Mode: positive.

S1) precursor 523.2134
• 74.0971/7% [C4H12N+]
• 84.0449/33% [C4H6NO+]
• 98.0599/5% [C5H8NO+]
• 103.0388/4%
• 108.0447/7% [C6H6NO+]
• 109.0288/6% [C6H5O2+]
• 126.0551/100% [C6H8NO2+]
• 150.0554/4% [C8H8NO2+]
• 168.0656/65% [C8H10NO3+]
• 218.9895/16% [C5H3N2O8+]
• 246.0971/24% [C10H16NO6+]
• 303.3290/3%
• 330.3734/4%
Interpretation: Composition C21H35N2O13+; not identified further. It comes off at 2.5 min.

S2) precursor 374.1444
• 57.0706/11% [C4H9+]
• 74.0970/100% [C4H12N+]
• 93.0701/4% [C7H9+]
• 123.0799/4%
• 125.0588/4%
• 187.0744/3%
• 192.1036/4%
• 203.1042/3%
• 275.0927/5% [C15H15O5+ (loss of CH9NO4)]
• 293.1021/9% [C15H17O6+ (loss of CH7NO3)]
• 321.0964/6%
• 328.1265/4%
• 339.1075/7% [C16H19O8+ (loss of H2O + NH3)]
Interpretation: Composition C16H24NO9+; not identified further. This ion alone may not settle the call. It comes off at 2.6 min.

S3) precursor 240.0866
• 134.0602/17% [C8H8NO+ (loss of C3H6O4)]
• 162.0549/14% [C9H8NO2+ (loss of C2H6O3)]
• 180.0654/10% [C9H10NO3+ (loss of C2H4O2)]
• 190.0496/3%
• 208.0604/100% [C10H10NO4+ (loss of CH4O)]
• 222.0759/13% [C11H12NO4+ (loss of H2O)]
• 240.0863/44% [C11H14NO5+ (precursor)]
Interpretation: Ion C11H14NO5+, likely [M+H]+ of C11H13NO5; structure open. It comes off at 2.9 min.

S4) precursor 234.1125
• 73.0289/1% [C3H5O2+ (loss of C10H11NO)]
• 136.0757/1% [C8H10NO+ (loss of C5H6O2)]
• 188.1072/2% [C12H14NO+ (loss of CH2O2)]
• 188.1435/2%
• 189.1031/1%
• 190.0866/2% [C11H12NO2+ (loss of C2H4O)]
• 192.0644/1%
• 202.1234/1%
• 206.1177/4% [C12H16NO2+ (loss of CO)]
• 210.0763/2%
• 216.1025/2% [C13H14NO2+ (loss of H2O)]
• 216.1385/1%
• 218.1770/3%
• 234.1126/100% [C13H16NO3+ (precursor)]
Interpretation: Composition C13H16NO3+; not identified further. It comes off at 2.8 min.

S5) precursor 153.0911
• 57.0342/11% [C3H5O+ (loss of C6H8O)]
• 79.0548/41% [C6H7+ (loss of C3H6O2)]
• 81.0703/11% [C6H9+ (loss of C3H4O2)]
• 91.0548/12% [C7H7+ (loss of C2H6O2)]
• 93.0704/90% [C7H9+ (loss of C2H4O2)]
• 107.0859/55% [C8H11+ (loss of CH2O2)]
• 109.0652/11% [C7H9O+ (loss of C2H4O)]
• 111.0444/10% [C6H7O2+ (loss of C3H6)]
• 111.0807/100% [C7H11O+ (loss of C2H2O)]
• 125.0963/33% [C8H13O+ (loss of CO)]
• 130.0168/13%
• 135.0445/10%
• 135.0805/27% [C9H11O+ (loss of H2O)]
• 153.0910/42% [C9H13O2+ (precursor)]
Interpretation: Composition C9H13O2+; not identified further. It comes off at 3.4 min.

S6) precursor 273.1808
• 58.0659/22% [C3H8N+]
• 83.0861/46% [C6H11+ (loss of C7H14N2O4)]
• 101.0602/21% [C5H9O2+ (loss of C8H16N2O2)]
• 118.0865/23% [C5H12NO2+ (loss of C8H13NO2)]
• 128.1072/100% [C7H14NO+ (loss of C6H11NO3)]
• 156.1022/58% [C8H14NO2+ (loss of C5H11NO2)]
• 168.1381/15% [C10H18NO+ (loss of C3H7NO3)]
• 185.0967/11%
• 196.1333/73% [C11H18NO2+ (loss of C2H7NO2)]
• 199.1114/8%
• 224.1283/67% [C12H18NO3+ (loss of CH7NO)]
• 227.1065/13%
• 228.1596/24% [C12H22NO3+ (loss of CH3NO)]
• 256.1547/32% [C13H22NO4+ (loss of NH3)]
Interpretation: Tentative composition C13H25N2O4+. It comes off at 3.2 min.

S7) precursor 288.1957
• 74.0967/3% [C4H12N+]
• 143.0866/2%
• 150.1278/50% [C10H16N+ (loss of C8H10O2)]
• 218.2775/6%
• 270.0769/2%
• 288.1953/100% [C18H26NO2+ (precursor)]
Interpretation: Composition C18H26NO2+; not identified further. It comes off at 3.1 min.

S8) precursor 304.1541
• 74.0969/20% [C4H12N+]
• 81.0701/4% [C6H9+]
• 93.0700/7% [C7H9+]
• 109.0650/5% [C7H9O+ (loss of C10H13NO3)]
• 121.1011/12% [C9H13+ (loss of C8H9NO4)]
• 138.0538/4%
• 150.0546/12% [C8H8NO2+ (loss of C9H14O2)]
• 230.1176/16% [C14H16NO2+ (loss of C3H6O2)]
• 258.1178/7%
• 258.1489/35% [C16H20NO2+ (loss of CH2O2)]
• 286.0702/7%
• 286.1439/11% [C17H20NO3+ (loss of H2O)]
• 286.1784/8%
• 304.1539/100% [C17H22NO4+ (precursor)]
Interpretation: Ion C17H22NO4+, likely [M+H]+ of C17H21NO4; structure open. It comes off at 2.6 min.

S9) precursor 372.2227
• 57.0706/8% [C4H9+]
• 59.0498/34% [C3H7O+]
• 74.0970/62%
• 87.0443/3%
• 89.0602/38% [C4H9O2+]
• 117.0548/100% [C5H9O3+]
• 133.0858/19% [C6H13O3+]
• 161.0809/6% [C7H13O4+]
• 177.1128/3%
• 182.1534/4%
• 210.1492/14% [C12H20NO2+ (loss of C3H14O7)]
• 217.9976/4%
• 218.0242/4%
• 372.2182/15%
Interpretation: Composition C15H34NO9+; not identified further. It comes off at 3.3 min.

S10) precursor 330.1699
• 74.0971/35% [C4H12N+]
• 119.0852/2% [C9H11+]
• 150.0545/3% [C8H8NO2+ (loss of C11H16O2)]
• 203.1072/3% [C13H15O2+ (loss of C6H9NO2)]
• 249.0773/3%
• 249.1122/3% [C14H17O4+ (loss of C5H7N)]
• 268.1332/3% [C17H18NO2+ (loss of C2H6O2)]
• 270.1490/21% [C17H20NO2+ (loss of C2H4O2)]
• 284.1660/5% [C18H22NO2+ (loss of CH2O2)]
• 294.1501/3% [C19H20NO2+ (loss of 2 H2O)]
• 303.3427/5%
• 312.1214/3%
• 312.1597/40% [C19H22NO3+ (loss of H2O)]
• 330.1697/100% [C19H24NO4+ (precursor)]
Interpretation: Composition C19H24NO4+; not identified further. It comes off at 2.9 min.

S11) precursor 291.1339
• 157.1015/9% [C12H13+ (loss of C3H6N2O4)]
• 159.1168/6% [C12H15+ (loss of C3H4N2O4)]
• 162.0911/8% [C10H12NO+ (loss of C5H7NO3)]
• 185.0963/7% [C13H13O+ (loss of C2H6N2O3)]
• 200.1066/13% [C13H14NO+ (loss of C2H5NO3)]
• 217.9961/7%
• 227.1054/6%
• 228.1018/14% [C14H14NO2+ (loss of CH5NO2)]
• 230.1174/11% [C14H16NO2+ (loss of CH3NO2)]
• 245.1286/100% [C14H17N2O2+ (loss of CH2O2)]
• 246.1122/24% [C14H16NO3+ (loss of CH3NO)]
• 273.1231/42% [C15H17N2O3+ (loss of H2O)]
• 274.1071/27% [C15H16NO4+ (loss of NH3)]
• 291.1320/44% [C15H19N2O4+ (precursor)]
Interpretation: Composition C15H19N2O4+; not identified further. It comes off at 3.3 min.

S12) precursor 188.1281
• 58.0658/100% [C3H8N+ (loss of C6H10O3)]
• 71.0498/21% [C4H7O+ (loss of C5H11NO2)]
• 118.0865/95% [C5H12NO2+ (loss of C4H6O)]
• 128.1071/27% [C7H14NO+ (loss of C2H4O2)]
• 156.1019/11% [C8H14NO2+ (loss of CH4O)]
• 160.0968/4%
Interpretation: Ion C9H18NO3+, likely [M+H]+ of C9H17NO3; structure open. It comes off at 3.3 min.

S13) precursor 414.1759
• 57.0705/11% [C4H9+]
• 74.0970/100%
• 217.9848/11%
• 315.1223/4%
• 333.1332/3%
Interpretation: Composition C19H28NO9+; not identified further. It comes off at 3.2 min.

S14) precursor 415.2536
• 74.0971/10%
• 87.0446/5% [C4H7O2+]
• 89.0602/100% [C4H9O2+ (piece *CCOCCO)]
• 133.0860/33% [C6H13O3+ (piece *CCOCCOCCO)]
• 177.1115/4%
Interpretation: Best structure, with high confidence: Nonaethylene glycol, OCCOCCOCCOCCOCCOCCOCCOCCOCCO (C18H38O10, [M+H]+). It comes off at 3.1 min.
Structure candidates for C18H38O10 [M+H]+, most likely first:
Nonaethylene glycol, OCCOCCOCCOCCOCCOCCOCCOCCOCCO 0.92
other 0.08

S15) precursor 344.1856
• 74.0971/19% [C4H12N+]
• 148.1121/100% [C10H14N+ (loss of C10H12O4)]
• 218.2418/3%
• 242.1407/3%
• 243.1029/3%
• 344.1852/73% [C20H26NO4+ (precursor)]
Interpretation: Composition C20H26NO4+; not identified further. It comes off at 3.2 min.

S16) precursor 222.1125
• 96.0809/14% [C6H10N+ (loss of C6H6O3)]
• 148.1119/9% [C10H14N+ (loss of C2H2O3)]
• 164.1073/22% [C10H14NO+ (loss of C2H2O2)]
• 176.0705/12% [C10H10NO2+ (loss of C2H6O)]
• 176.1062/17%
• 177.0909/12% [C11H13O2+ (loss of CH3NO)]
• 194.1179/84% [C11H16NO2+ (loss of CO)]
• 204.0653/16%
• 204.1019/14% [C12H14NO2+ (loss of H2O)]
• 204.1382/9%
• 205.0851/8%
• 217.9099/20%
• 217.9361/7%
• 222.1122/100% [C12H16NO3+ (precursor)]
Interpretation: Composition C12H16NO3+; not identified further. It comes off at 3.4 min.

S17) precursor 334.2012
• 74.0971/7% [C4H12N+]
• 94.0652/2% [C6H8N+]
• 96.0809/1%
• 107.0857/1%
• 122.0602/18% [C7H8NO+]
• 124.1123/7% [C8H14N+]
• 138.1279/1% [C9H16N+ (loss of C10H12O4)]
• 244.2062/2% [C17H26N+ (loss of C2H2O4)]
• 288.1249/1%
• 288.1610/1%
• 288.1964/2% [C18H26NO2+ (loss of CH2O2)]
• 316.1214/3%
• 316.1909/33% [C19H26NO3+ (loss of H2O)]
• 334.2010/100% [C19H28NO4+ (precursor)]
Interpretation: Ion C19H28NO4+, likely [M+H]+ of C19H27NO4; structure open. It comes off at 3.1 min.

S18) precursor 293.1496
• 138.0547/23% [C7H8NO2+ (loss of C8H13NO2)]
• 138.0914/19% [C8H12NO+ (loss of C7H9NO3)]
• 150.0913/38% [C9H12NO+ (loss of C6H9NO3)]
• 159.0805/19% [C11H11O+ (loss of C4H10N2O3)]
• 159.1168/20% [C12H15+ (loss of C3H6N2O4)]
• 162.0916/31% [C10H12NO+ (loss of C5H9NO3)]
• 187.1118/19% [C13H15O+ (loss of C2H6N2O3)]
• 201.0903/21%
• 218.1404/26%
• 233.1289/41% [C13H17N2O2+ (loss of C2H4O2)]
• 258.1124/39% [C15H16NO3+ (loss of H2O + NH3)]
• 275.1389/52% [C15H19N2O3+ (loss of H2O)]
• 276.1228/44% [C15H18NO4+ (loss of NH3)]
• 293.1496/100% [C15H21N2O4+ (precursor)]
Interpretation: Composition C15H21N2O4+; not identified further. It comes off at 2.7 min.
Structure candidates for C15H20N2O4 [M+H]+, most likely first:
Bripiodionen, CC(C)C1OC(=C2C(=O)C(CC(N)=O)N=C2O)C=CC1C 0.11
Epiderstatin, CC1CC(C)C(O)=NC1=CC(=O)CC1CC(=O)N=C(O)C1 0.11
other 0.78

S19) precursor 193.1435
• 59.0499/100% [C3H7O+ (loss of C6H14O3)]
• 91.0545/9% [C7H7+ (loss of C2H14O4)]
• 93.0701/8% [C7H9+ (loss of C2H12O4)]
• 105.0700/11% [C8H9+ (loss of CH12O4)]
• 109.0651/8% [C7H9O+ (loss of C2H12O3)]
• 119.0857/16%
• 133.0647/13%
• 147.0802/19%
• 147.1162/10%
• 148.0759/25%
• 151.0752/9%
• 162.0545/8%
• 165.0917/7%
• 175.0742/8%
Interpretation: Ion C9H21O4+, likely [M+H]+ of C9H20O4; structure open. Likely class: Organooxygen compounds. It comes off at 2.6 min.
Structure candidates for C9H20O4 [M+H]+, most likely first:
2-[2-(2-hydroxypropoxy)propoxy]propan-1-ol, CC(O)COC(C)COC(C)CO 0.33
3-[3-(3-hydroxypropoxy)propoxy]propan-1-ol, OCCCOCCCOCCCO 0.07
other 0.60

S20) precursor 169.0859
• 57.0455/10%
• 69.0342/43% [C4H5O+ (loss of C5H8O2)]
• 81.0703/18% [C6H9+ (loss of C3H4O3)]
• 83.0497/8% [C5H7O+ (loss of C4H6O2)]
• 85.0653/12% [C5H9O+ (loss of C4H4O2)]
• 95.0861/14% [C7H11+ (loss of C2H2O3)]
• 99.0807/14% [C6H11O+ (loss of C3H2O2)]
• 109.0652/58% [C7H9O+ (loss of C2H4O2)]
• 111.0444/100% [C6H7O2+ (loss of C3H6O)]
• 123.0444/7% [C7H7O2+ (loss of C2H6O)]
• 123.0807/54% [C8H11O+ (loss of CH2O2)]
• 127.0755/59% [C7H11O2+ (loss of C2H2O)]
• 151.0752/23% [C9H11O2+ (loss of H2O)]
• 169.0862/42% [C9H13O3+ (precursor)]
Interpretation: Composition C9H13O3+; not identified further. It comes off at 2.8 min.
Structure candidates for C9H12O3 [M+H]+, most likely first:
3-methyl-2-(3-oxobutyl)-2H-furan-5-one, CC(=O)CCC1OC(=O)C=C1C 0.18
Epoxyoxophorone, CC1(C)CC(=O)C2OC2(C)C1=O 0.04
2-(3-oxobutyl)cyclopentane-1,3-dione, CC(=O)CCC1C(=O)CCC1=O 0.03
CC(=O)CCC1=C(C)COC1=O (in silico) 0.03
other 0.72

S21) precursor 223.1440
• 58.0658/100% [C3H8N+ (loss of C9H11NO2)]
• 83.0861/6% [C6H11+ (loss of C6H8N2O2)]
• 93.0704/4%
• 110.0968/26% [C7H12N+ (loss of C5H7NO2)]
• 138.0913/8% [C8H12NO+ (loss of C4H7NO)]
• 149.0961/3%
• 156.1021/4%
• 177.0901/5%
• 195.1494/13% [C11H19N2O+ (loss of CO)]
Interpretation: Composition C12H19N2O2+; not identified further. It comes off at 3.0 min.

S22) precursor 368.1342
• 57.0704/10% [C4H9+]
• 74.0970/100% [C4H12N+]
• 86.0968/12% [C5H12N+]
• 110.0601/12% [C6H8NO+]
• 124.0757/7% [C7H10NO+]
• 258.1124/8% [C15H16NO3+ (loss of C2H6O5)]
• 276.0891/8%
• 276.1252/7%
• 286.1078/7% [C16H16NO4+ (loss of CH6O4)]
• 304.1190/13% [C16H18NO5+ (loss of CH2O2 + H2O)]
• 322.1268/11%
• 332.1125/7%
• 350.1236/18% [C17H20NO7+ (loss of H2O)]
• 368.1303/18%
Interpretation: Ion C17H22NO8+, likely [M+H]+ of C17H21NO8; structure open. It comes off at 2.7 min.

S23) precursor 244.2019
• 86.0969/100% [C5H12N+ (loss of C7H14N2O2)]
• 131.1176/5% [C6H15N2O+ (loss of C6H11NO)]
• 199.1806/16% [C11H23N2O+ (loss of CH3NO)]
• 217.9871/15%
Interpretation: Ion C12H26N3O2+, likely [M+H]+ of C12H25N3O2; structure open. It comes off at 2.7 min.

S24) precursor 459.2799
• 74.0970/13%
• 87.0448/7% [C4H7O2+]
• 89.0602/100% [C4H9O2+ (piece *CCOCCO)]
• 133.0860/30% [C6H13O3+ (piece *CCOCCOCCO)]
• 177.1113/4%
Interpretation: Best structure, with high confidence: decaethylene glycol, OCCOCCOCCOCCOCCOCCOCCOCCOCCOCCO (C20H42O11, [M+H]+). It comes off at 3.3 min.
Structure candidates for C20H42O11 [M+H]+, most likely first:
decaethylene glycol, OCCOCCOCCOCCOCCOCCOCCOCCOCCOCCO 0.90
other 0.10

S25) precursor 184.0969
• 110.0604/6% [C6H8NO+ (loss of C3H6O2)]
• 124.0759/100% [C7H10NO+ (loss of C2H4O2)]
• 138.0914/27% [C8H12NO+ (loss of CH2O2)]
• 166.0862/22% [C9H12NO2+ (loss of H2O)]
• 184.0969/40% [C9H14NO3+ (precursor)]
Interpretation: Ion C9H14NO3+, likely [M+H]+ of C9H13NO3; structure open. It comes off at 3.2 min.
Structure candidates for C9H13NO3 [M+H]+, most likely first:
CC1(C)OC(=O)C2C(=O)NCCC21 0.07
O=C(O)CC12CCCN1C(=O)CC2 (in silico) 0.04
other 0.89

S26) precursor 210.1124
• 71.0498/3% [C4H7O+ (loss of C7H9NO2)]
• 106.0653/9% [C7H8N+ (loss of C4H8O3)]
• 110.0603/3% [C6H8NO+ (loss of C5H8O2)]
• 117.0574/3% [C8H7N+•]
• 118.0654/17% [C8H8N+ (loss of C3H8O3)]
• 119.0731/3% [C8H9N+•]
• 122.0603/4% [C7H8NO+ (loss of C4H8O2)]
• 130.0651/3% [C9H8N+ (loss of C2H8O3)]
• 132.0808/8% [C9H10N+ (loss of C2H6O3)]
• 136.0758/7% [C8H10NO+ (loss of C3H6O2)]
• 150.0909/4% [C9H12NO+ (loss of C2H4O2)]
• 178.0863/21% [C10H12NO2+ (loss of CH4O)]
• 192.1016/6% [C11H14NO2+ (loss of H2O)]
• 210.1124/100% [C11H16NO3+ (precursor)]
Interpretation: Ion C11H16NO3+, likely [M+H]+ of C11H15NO3; structure open. It comes off at 3.1 min.
Structure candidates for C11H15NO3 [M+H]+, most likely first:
methyl 5-(1-oxidopyridin-1-ium-3-yl)pentanoate, COC(=O)CCCCc1ccc[n+]([O-])c1 0.30
other 0.70

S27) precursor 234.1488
• 146.0957/1%
• 160.1118/1% [C11H14N+ (loss of C3H6O2)]
• 164.1063/1%
• 173.1197/1% [C12H15N+•]
• 188.1069/1% [C12H14NO+ (loss of C2H6O)]
• 188.1430/3% [C13H18N+ (loss of CH2O2)]
• 190.0862/4% [C11H12NO2+ (loss of C3H8)]
• 202.1219/1%
• 205.1092/2%
• 206.0822/1%
• 206.1179/2% [C12H16NO2+ (loss of C2H4)]
• 216.1025/2%
• 216.1394/1% [C14H18NO+ (loss of H2O)]
• 234.1488/100% [C14H20NO2+ (precursor)]
Interpretation: Composition C14H20NO2+; not identified further. It comes off at 2.8 min.

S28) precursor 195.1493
• 55.0549/3%
• 58.0658/100% [C3H8N+ (loss of C8H11NO)]
• 69.0704/4% [C5H9+ (loss of C6H10N2O)]
• 83.0862/10% [C6H11+ (loss of C5H8N2O)]
• 93.0704/6% [C7H9+ (loss of C4H10N2O)]
• 107.0857/3%
• 110.0967/27% [C7H12N+ (loss of C4H7NO)]
• 121.0648/3%
• 135.0807/5% [C9H11O+ (loss of C2H8N2)]
• 149.0596/4%
• 149.0961/17% [C10H13O+ (loss of CH6N2)]
Interpretation: Composition C11H19N2O+; not identified further. It comes off at 3.0 min.

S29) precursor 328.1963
• 57.0704/4%
• 59.0499/26% [C3H7O+]
• 74.0970/34%
• 87.0443/4%
• 89.0602/33% [C4H9O2+]
• 103.0390/4% [C4H7O3+]
• 117.0549/100% [C5H9O3+]
• 133.0860/11% [C6H13O3+ (loss of C7H17NO5)]
• 161.0809/5% [C7H13O4+ (loss of C6H17NO4)]
• 222.1121/5%
• 282.1322/4%
• 310.1304/5%
Interpretation: Composition C13H30NO8+; not identified further. Likely class: Carboxylic acids and derivatives. It comes off at 3.0 min.

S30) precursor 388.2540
• 74.0970/11%
• 87.0446/4% [C4H7O2+]
• 89.0602/100% [C4H9O2+ (piece *CCOCCO)]
• 133.0860/45% [C6H13O3+ (piece *CCOCCOCCO)]
• 177.1122/10% [C8H17O4+ (piece *CCOCCOCCOCCO)]
• 371.2281/3%
Interpretation: Best structure, with high confidence: Octaethylene glycol, OCCOCCOCCOCCOCCOCCOCCOCCO (C16H34O9, [M+NH4]+). It comes off at 2.8 min.
Structure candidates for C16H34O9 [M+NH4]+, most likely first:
Octaethylene glycol, OCCOCCOCCOCCOCCOCCOCCOCCO 0.91
other 0.09

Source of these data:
Source given for the study: environmental samples
MS platform: Q Exactive
Sample: material: seawater dissolved organic matter (PPL extract); method: LC-MS/MS positive mode, Q Exactive; setting: CTD cast seawater
Study: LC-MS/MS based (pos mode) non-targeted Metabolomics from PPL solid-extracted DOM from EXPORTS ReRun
Tags: dom, EXPORTS, Marine Metabolomics
